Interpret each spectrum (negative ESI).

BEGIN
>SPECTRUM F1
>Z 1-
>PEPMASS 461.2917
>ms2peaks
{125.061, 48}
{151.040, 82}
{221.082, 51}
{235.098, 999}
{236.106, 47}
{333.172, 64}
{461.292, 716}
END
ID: Ion C27H41O6-, likely [M-H]- of C27H42O6; structure open. Confidence 1.00. CE 27.5.
Ranked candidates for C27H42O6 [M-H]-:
- CCC(C)C(=O)C1=C(O)C(CC2C(C(C)(C)O)CCC2(C)O)=C(O)C(C)(CC=C(C)C)C1=O (in silico) 12%
- CC(C)=CCC1(C)C(=O)C(C(=O)CC(C)C)=C(O)C(CC2C(C(C)(C)O)CCC2(C)O)=C1O (in silico) 3%
- CCC(C)C(=O)C1=C(O)C(C)=C2OC(C(C)(O)CCCC(C)(C)O)CC2(CC=C(C)C)C1=O (in silico) 3%
- something else 82%
Peaks:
- 461.292 C27H41O6- precursor
- 333.172 C19H25O5-
- 235.098 C13H15O4-
- 221.082 C12H13O4-
- 151.040 C8H7O3-
- 125.061 C7H9O2-

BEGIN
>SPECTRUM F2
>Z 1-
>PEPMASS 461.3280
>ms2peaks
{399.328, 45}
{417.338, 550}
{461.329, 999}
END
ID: Ion C28H45O5-, likely [M-H]- of C28H46O5; structure open. Confidence 0.98. CE 27.5.
Peaks:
- 461.329 C28H45O5- precursor
- 417.338 C27H45O3- (loss of CO2)
- 399.328 C27H43O2- (loss of CH2O3)

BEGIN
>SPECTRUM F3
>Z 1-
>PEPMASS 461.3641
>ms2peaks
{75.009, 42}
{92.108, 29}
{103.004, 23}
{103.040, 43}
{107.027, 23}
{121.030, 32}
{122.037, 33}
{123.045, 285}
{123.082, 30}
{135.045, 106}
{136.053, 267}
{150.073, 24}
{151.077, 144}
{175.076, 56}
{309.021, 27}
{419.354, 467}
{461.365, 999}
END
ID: The ion is C29H49O4-. Class: Prenol lipids. Confidence 1.00. CE 27.5.
Peaks:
- 461.365 C29H49O4- precursor
- 419.354 C27H47O3- (loss of C2H2O)
- 175.076 C11H11O2-
- 151.077 C9H11O2-
- 136.053 C8H8O2-•
- 135.045 C8H7O2-
- 123.082 C8H11O-
- 123.045 C7H7O2-
- 121.030 C7H5O2-
- 103.040 C4H7O3-
- 103.004 C3H3O4-
- 75.009 C2H3O3-

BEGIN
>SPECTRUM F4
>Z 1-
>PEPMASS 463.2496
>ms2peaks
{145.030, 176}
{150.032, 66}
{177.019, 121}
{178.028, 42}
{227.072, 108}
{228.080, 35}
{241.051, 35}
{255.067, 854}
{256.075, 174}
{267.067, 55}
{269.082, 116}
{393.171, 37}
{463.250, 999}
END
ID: Ion C29H35O5-, likely [M-H]- of C29H36O5; structure open. Confidence 1.00. CE 27.5.
Peaks:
- 463.250 C29H35O5- precursor
- 393.171 C24H25O5- (loss of C5H10)
- 269.082 C16H13O4-
- 267.067 C16H11O4-
- 256.075 C15H12O4-•
- 255.067 C15H11O4-
- 241.051 C14H9O4-
- 227.072 C14H11O3-
- 177.019 C9H5O4-
- 145.030 C9H5O2-

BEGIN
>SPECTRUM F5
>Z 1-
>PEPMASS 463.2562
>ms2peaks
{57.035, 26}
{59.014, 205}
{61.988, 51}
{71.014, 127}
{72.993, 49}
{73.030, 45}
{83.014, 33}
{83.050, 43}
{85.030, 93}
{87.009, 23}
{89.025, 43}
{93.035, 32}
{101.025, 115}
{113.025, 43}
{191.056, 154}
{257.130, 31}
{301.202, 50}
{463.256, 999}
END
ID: The ion is C22H39O10-. Confidence 0.93. CE 27.5.
Peaks:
- 463.256 C22H39O10- precursor
- 301.202 C16H29O5-
- 191.056 C7H11O6-
- 113.025 C5H5O3-
- 101.025 C4H5O3-
- 93.035 C6H5O-
- 89.025 C3H5O3-
- 87.009 C3H3O3-
- 85.030 C4H5O2-
- 83.050 C5H7O-
- 83.014 C4H3O2-
- 73.030 C3H5O2-
- 72.993 C2HO3-
- 71.014 C3H3O2-
- 59.014 C2H3O2-
- 57.035 C3H5O-

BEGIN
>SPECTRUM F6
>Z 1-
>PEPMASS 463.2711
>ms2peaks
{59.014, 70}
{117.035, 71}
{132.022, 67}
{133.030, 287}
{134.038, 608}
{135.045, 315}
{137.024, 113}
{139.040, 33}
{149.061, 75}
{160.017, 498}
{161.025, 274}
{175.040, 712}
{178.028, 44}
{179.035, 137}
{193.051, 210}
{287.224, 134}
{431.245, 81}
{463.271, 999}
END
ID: Ion C26H39O7-, likely [M-H]- of C26H40O7; structure open. Confidence 0.99. CE 27.5.
Peaks:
- 463.271 C26H39O7- precursor
- 431.245 C25H35O6- (loss of CH4O)
- 287.224 C16H31O4-
- 193.051 C10H9O4-
- 179.035 C9H7O4-
- 175.040 C10H7O3-
- 161.025 C9H5O3-
- 149.061 C9H9O2-
- 139.040 C7H7O3-
- 137.024 C7H5O3-
- 135.045 C8H7O2-
- 134.038 C8H6O2-•
- 133.030 C8H5O2-
- 117.035 C8H5O-
- 59.014 C2H3O2-

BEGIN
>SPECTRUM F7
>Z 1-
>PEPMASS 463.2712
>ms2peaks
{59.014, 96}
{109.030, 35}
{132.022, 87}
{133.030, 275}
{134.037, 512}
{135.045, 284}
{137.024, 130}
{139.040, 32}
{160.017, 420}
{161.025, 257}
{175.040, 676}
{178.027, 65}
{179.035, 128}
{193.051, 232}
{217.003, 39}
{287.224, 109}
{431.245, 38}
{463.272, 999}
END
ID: Ion C26H39O7-, likely [M-H]- of C26H40O7; structure open. Class: Cinnamic acids and derivatives. Confidence 1.00. CE 27.5.
Peaks:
- 463.272 C26H39O7- precursor
- 431.245 C25H35O6- (loss of CH4O)
- 287.224 C16H31O4-
- 193.051 C10H9O4-
- 179.035 C9H7O4-
- 175.040 C10H7O3-
- 161.025 C9H5O3-
- 139.040 C7H7O3-
- 137.024 C7H5O3-
- 135.045 C8H7O2-
- 134.037 C8H6O2-•
- 133.030 C8H5O2-
- 109.030 C6H5O2-
- 59.014 C2H3O2-

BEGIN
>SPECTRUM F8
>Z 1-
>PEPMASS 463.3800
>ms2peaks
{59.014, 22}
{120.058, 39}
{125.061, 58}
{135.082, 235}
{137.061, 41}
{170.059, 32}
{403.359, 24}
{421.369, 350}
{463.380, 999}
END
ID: The ion is C29H51O4-. Confidence 0.98. CE 27.5.
Peaks:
- 463.380 C29H51O4- precursor
- 421.369 C27H49O3- (loss of C2H2O)
- 403.359 C27H47O2- (loss of C2H4O2)
- 137.061 C8H9O2-
- 135.082 C9H11O-
- 125.061 C7H9O2-
- 120.058 C8H8O-•
- 59.014 C2H3O2-

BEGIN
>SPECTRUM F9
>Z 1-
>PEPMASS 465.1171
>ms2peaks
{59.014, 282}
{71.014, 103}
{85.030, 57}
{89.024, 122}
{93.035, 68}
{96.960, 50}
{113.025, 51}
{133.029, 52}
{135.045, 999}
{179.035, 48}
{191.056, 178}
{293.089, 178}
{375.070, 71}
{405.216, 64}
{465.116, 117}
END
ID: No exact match. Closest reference: Apiopaeonoside, COc1ccc(C(C)=O)c(OC2OC(COC3OCC(O)(CO)C3O)C(O)C(O)C2O)c1 ([M+Cl]- 495.1275), shifted by -30.0106 (-CH2O). That gives C19H26O11 ([M+Cl]-). The scaffold is a hypothesis. CE 27.5.
Peaks:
- 465.116 C19H26ClO11- precursor
- 135.045 C8H7O2-
- 89.024 C3H5O3-
- 71.014 C3H3O2-
- 59.014 C2H3O2-

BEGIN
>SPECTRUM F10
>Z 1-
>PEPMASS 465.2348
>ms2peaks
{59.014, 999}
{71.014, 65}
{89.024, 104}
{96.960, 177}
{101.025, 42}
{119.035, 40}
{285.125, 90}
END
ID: The ion is C21H37O11-. Confidence 0.99. CE 27.5.
Peaks:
- 119.035 C4H7O4-
- 101.025 C4H5O3-
- 89.024 C3H5O3-
- 71.014 C3H3O2-
- 59.014 C2H3O2-

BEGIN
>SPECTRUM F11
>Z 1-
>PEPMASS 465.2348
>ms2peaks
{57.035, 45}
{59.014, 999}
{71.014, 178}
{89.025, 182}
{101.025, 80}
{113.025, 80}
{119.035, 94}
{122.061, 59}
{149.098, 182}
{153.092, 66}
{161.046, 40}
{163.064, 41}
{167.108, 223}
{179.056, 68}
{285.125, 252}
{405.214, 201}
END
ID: The ion is C21H37O11-. Confidence 0.99. CE 27.5.
Peaks:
- 405.214 C19H33O9- (loss of C2H4O2)
- 179.056 C6H11O6-
- 167.108 C10H15O2-
- 161.046 C6H9O5-
- 153.092 C9H13O2-
- 149.098 C10H13O-
- 119.035 C4H7O4-
- 113.025 C5H5O3-
- 101.025 C4H5O3-
- 89.025 C3H5O3-
- 71.014 C3H3O2-
- 59.014 C2H3O2-
- 57.035 C3H5O-

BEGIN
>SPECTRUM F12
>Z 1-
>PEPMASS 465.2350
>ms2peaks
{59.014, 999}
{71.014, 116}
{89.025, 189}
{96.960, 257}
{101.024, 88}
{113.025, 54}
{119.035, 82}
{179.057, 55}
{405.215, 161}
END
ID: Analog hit: a known compound | CC(O)C=CC1(O)C(C)C(OC2OC(CO)C(O)C(O)C2O)C(O)CC1(C)C | [M+HCOO]- | delta +14.0157 | +CH2. That gives C20H36O9 ([M+HCOO]-). Probably one more CH2 (methylated form or homolog); the site is not known. The formula is firmer than the structure. CE 27.5.
Peaks:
- 179.057 C6H11O6-
- 119.035 C4H7O4-
- 113.025 C5H5O3-
- 101.024 C4H5O3-
- 89.025 C3H5O3-
- 71.014 C3H3O2-
- 59.014 C2H3O2-

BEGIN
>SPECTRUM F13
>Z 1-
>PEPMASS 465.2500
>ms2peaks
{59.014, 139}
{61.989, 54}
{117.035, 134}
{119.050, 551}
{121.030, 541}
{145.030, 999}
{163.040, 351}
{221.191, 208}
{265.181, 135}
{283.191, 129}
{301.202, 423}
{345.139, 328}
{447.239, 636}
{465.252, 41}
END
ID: Ion formula probably C25H37O8-. Confidence 0.65. CE 27.5.
Peaks:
- 465.252 C25H37O8- precursor
- 447.239 C25H35O7- (loss of H2O)
- 301.202 C16H29O5-
- 283.191 C16H27O4-
- 265.181 C16H25O3-
- 221.191 C15H25O-
- 163.040 C9H7O3-
- 145.030 C9H5O2-
- 121.030 C7H5O2-
- 119.050 C8H7O-
- 117.035 C8H5O-
- 59.014 C2H3O2-

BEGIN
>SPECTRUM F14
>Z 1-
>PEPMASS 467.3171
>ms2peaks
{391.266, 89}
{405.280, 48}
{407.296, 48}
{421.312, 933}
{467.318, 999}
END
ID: The ion is C30H43O4-. Class: Prenol lipids. Confidence 1.00. CE 27.5.
Peaks:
- 467.318 C30H43O4- precursor
- 421.312 C29H41O2- (loss of CH2O2)
- 407.296 C28H39O2- (loss of C2H4O2)
- 405.280 C28H37O2- (loss of C2H6O2)
- 391.266 C27H35O2- (loss of C3H8O2)

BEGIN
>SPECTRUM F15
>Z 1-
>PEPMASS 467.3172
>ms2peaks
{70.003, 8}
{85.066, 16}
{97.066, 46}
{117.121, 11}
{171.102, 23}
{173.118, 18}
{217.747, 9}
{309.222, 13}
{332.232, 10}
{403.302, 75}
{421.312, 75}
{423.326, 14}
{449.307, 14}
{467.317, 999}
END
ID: The ion is C30H43O4-. Confidence 0.99. CE 27.5.
Peaks:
- 467.317 C30H43O4- precursor
- 449.307 C30H41O3- (loss of H2O)
- 423.326 C29H43O2- (loss of CO2)
- 421.312 C29H41O2- (loss of CH2O2)
- 403.302 C29H39O- (loss of CH2O2 + H2O)
- 309.222 C22H29O-
- 173.118 C9H17O3-
- 171.102 C9H15O3-
- 97.066 C6H9O-
- 85.066 C5H9O-

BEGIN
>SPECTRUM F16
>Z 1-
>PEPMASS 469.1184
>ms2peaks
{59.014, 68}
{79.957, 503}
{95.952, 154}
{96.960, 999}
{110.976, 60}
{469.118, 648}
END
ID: Ion C21H25O10S-, likely [M-H]- of C21H26O10S; structure open. Confidence 0.96. CE 27.5.
Peaks:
- 469.118 C21H25O10S- precursor
- 110.976 CH3O4S-
- 96.960 HO4S-
- 59.014 C2H3O2-

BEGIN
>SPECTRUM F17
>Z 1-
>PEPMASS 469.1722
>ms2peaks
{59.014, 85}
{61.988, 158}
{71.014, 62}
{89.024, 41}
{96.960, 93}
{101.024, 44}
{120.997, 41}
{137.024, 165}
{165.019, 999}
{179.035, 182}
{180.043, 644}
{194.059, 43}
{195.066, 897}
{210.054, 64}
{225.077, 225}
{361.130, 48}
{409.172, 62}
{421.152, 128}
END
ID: The ion is C22H29O11-. Confidence 1.00. CE 27.5.
Peaks:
- 421.152 C21H25O9- (loss of CH4O2)
- 361.130 C19H21O7-
- 225.077 C11H13O5-
- 195.066 C10H11O4-
- 180.043 C9H8O4-•
- 179.035 C9H7O4-
- 165.019 C8H5O4-
- 137.024 C7H5O3-
- 101.024 C4H5O3-
- 89.024 C3H5O3-
- 71.014 C3H3O2-
- 59.014 C2H3O2-

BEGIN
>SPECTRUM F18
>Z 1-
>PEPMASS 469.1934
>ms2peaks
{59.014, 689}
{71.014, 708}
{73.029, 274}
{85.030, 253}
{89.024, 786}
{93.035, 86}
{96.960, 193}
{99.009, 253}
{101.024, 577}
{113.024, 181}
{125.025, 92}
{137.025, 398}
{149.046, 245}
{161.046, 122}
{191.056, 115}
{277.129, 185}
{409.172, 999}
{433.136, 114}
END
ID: The ion is C19H33O13-. Confidence 0.99. CE 27.5.
Peaks:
- 409.172 C17H29O11- (loss of C2H4O2)
- 277.129 C12H21O7-
- 191.056 C7H11O6-
- 161.046 C6H9O5-
- 149.046 C5H9O5-
- 137.025 C7H5O3-
- 125.025 C6H5O3-
- 113.024 C5H5O3-
- 101.024 C4H5O3-
- 99.009 C4H3O3-
- 93.035 C6H5O-
- 89.024 C3H5O3-
- 85.030 C4H5O2-
- 73.029 C3H5O2-
- 71.014 C3H3O2-
- 59.014 C2H3O2-

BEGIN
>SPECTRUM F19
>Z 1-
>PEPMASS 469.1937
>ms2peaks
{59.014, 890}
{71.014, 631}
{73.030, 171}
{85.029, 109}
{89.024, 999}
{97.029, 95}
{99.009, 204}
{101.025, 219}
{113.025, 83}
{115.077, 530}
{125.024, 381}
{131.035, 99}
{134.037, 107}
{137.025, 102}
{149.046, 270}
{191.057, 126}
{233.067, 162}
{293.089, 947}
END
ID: The ion is C19H33O13-. Confidence 0.99. CE 27.5.
Peaks:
- 293.089 C11H17O9-
- 233.067 C9H13O7-
- 191.057 C7H11O6-
- 149.046 C5H9O5-
- 137.025 C7H5O3-
- 134.037 C8H6O2-•
- 131.035 C5H7O4-
- 125.024 C6H5O3-
- 115.077 C6H11O2-
- 113.025 C5H5O3-
- 101.025 C4H5O3-
- 99.009 C4H3O3-
- 97.029 C5H5O2-
- 89.024 C3H5O3-
- 85.029 C4H5O2-
- 73.030 C3H5O2-
- 71.014 C3H3O2-
- 59.014 C2H3O2-

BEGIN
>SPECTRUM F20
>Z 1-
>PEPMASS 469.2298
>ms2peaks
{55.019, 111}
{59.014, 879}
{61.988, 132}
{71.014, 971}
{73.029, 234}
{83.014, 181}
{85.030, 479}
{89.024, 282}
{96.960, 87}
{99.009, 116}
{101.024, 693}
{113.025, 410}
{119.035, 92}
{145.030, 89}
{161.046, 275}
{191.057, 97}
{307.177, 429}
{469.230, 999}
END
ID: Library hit: CC(C)CCC(O)CCOC1OC(CO)C(O)C(O)C1OC1OC(CO)C(O)C(O)C1O; C20H38O12; [M-H]-. A positional isomer or stereoisomer could give the same spectrum. CE 27.5.
Peaks:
- 469.230 C20H37O12- precursor
- 307.177 C14H27O7-
- 161.046 C6H9O5-
- 119.035 C4H7O4-
- 113.025 C5H5O3-
- 101.024 C4H5O3-
- 99.009 C4H3O3-
- 89.024 C3H5O3-
- 85.030 C4H5O2-
- 83.014 C4H3O2-
- 73.029 C3H5O2-
- 71.014 C3H3O2-
- 59.014 C2H3O2-
- 55.019 C3H3O-

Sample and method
Study organism: Crataegus pinnatifida
Instrument: Q Exactive
Dataset: Reference metabolome of Crataegus pinnatifida, several tissues, redundant spectra removed
